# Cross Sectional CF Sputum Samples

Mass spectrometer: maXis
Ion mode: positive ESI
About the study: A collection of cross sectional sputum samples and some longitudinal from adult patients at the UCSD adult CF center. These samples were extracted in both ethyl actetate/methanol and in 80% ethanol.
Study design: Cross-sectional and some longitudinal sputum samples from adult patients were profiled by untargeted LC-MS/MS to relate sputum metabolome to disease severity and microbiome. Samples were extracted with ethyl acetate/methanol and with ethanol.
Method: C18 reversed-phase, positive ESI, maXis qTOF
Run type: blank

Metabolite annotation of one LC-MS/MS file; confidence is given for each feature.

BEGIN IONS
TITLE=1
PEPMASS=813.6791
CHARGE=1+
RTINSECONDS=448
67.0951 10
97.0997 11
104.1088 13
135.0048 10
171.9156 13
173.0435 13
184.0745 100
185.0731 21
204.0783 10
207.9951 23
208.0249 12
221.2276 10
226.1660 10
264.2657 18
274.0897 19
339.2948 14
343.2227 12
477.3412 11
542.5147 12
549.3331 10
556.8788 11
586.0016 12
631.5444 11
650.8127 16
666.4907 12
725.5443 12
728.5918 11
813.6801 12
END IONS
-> [M+H]+ of SM 42:2;O2, C47H93N2O6P (rule-based lipid annotation).
Fragment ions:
204.0783 C8H15NO3P+
221.2276 C16H29+
631.5444 C37H76O5P+
728.5918 C42H83NO6P+ (loss of C5H11N)
813.6801 precursor

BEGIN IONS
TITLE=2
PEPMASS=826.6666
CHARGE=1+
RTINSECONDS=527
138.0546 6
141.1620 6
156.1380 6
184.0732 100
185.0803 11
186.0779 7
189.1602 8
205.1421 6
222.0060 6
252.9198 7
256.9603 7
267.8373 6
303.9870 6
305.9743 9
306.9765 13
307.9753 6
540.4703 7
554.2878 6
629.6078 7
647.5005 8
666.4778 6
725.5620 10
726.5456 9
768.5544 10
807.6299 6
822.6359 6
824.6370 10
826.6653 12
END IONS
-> ether phosphatidylcholine; PC O-40:3; C48H92NO7P; [M+H]+. Only the total of carbons and double bonds is known.
Fragment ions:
138.0546 C7H8NO2+
156.1380 C9H18NO+
185.0803 C9H13O4+
205.1421 C10H21O4+
647.5005 C36H72O7P+
726.5456 C41H77NO7P+
826.6653 precursor

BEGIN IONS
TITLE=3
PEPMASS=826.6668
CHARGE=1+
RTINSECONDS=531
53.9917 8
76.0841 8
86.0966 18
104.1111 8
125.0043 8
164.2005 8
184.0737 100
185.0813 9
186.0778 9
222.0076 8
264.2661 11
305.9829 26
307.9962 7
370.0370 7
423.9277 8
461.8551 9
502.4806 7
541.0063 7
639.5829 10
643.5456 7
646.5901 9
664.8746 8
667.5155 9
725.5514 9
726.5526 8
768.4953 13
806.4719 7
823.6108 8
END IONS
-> [M+H]+ of PC O-40:3, C48H92NO7P (rule-based lipid annotation). Sum composition; the individual chains are not resolved.
Fragment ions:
86.0966 C5H12N+
185.0813 C9H13O4+
502.4806 C30H64NO4+
639.5829 C40H80O3P+
643.5456 C38H76O5P+
725.5514 C42H78O7P+

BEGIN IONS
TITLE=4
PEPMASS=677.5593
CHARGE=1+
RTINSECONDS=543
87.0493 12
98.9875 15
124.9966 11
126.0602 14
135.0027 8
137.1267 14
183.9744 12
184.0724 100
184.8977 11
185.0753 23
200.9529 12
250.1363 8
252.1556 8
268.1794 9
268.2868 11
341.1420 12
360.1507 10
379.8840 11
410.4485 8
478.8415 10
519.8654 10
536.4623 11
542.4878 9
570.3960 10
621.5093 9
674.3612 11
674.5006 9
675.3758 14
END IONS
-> sphingomyelin; SM 32:0;O2; C37H77N2O6P; [M+H]+.

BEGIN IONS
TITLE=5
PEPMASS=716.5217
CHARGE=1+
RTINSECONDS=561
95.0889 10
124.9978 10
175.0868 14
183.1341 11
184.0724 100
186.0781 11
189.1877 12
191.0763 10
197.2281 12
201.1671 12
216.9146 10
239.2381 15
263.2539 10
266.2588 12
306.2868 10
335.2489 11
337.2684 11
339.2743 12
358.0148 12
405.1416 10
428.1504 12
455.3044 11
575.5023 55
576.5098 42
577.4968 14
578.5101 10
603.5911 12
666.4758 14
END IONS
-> The ion is C39H75NO8P+. Likely class: Glycerophospholipids. (p = 0.98).
Fragment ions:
239.2381 C16H31O+
575.5023 C37H67O4+
576.5098 C33H71NO4P+
577.4968 C33H70O5P+
578.5101 C36H68NO4+
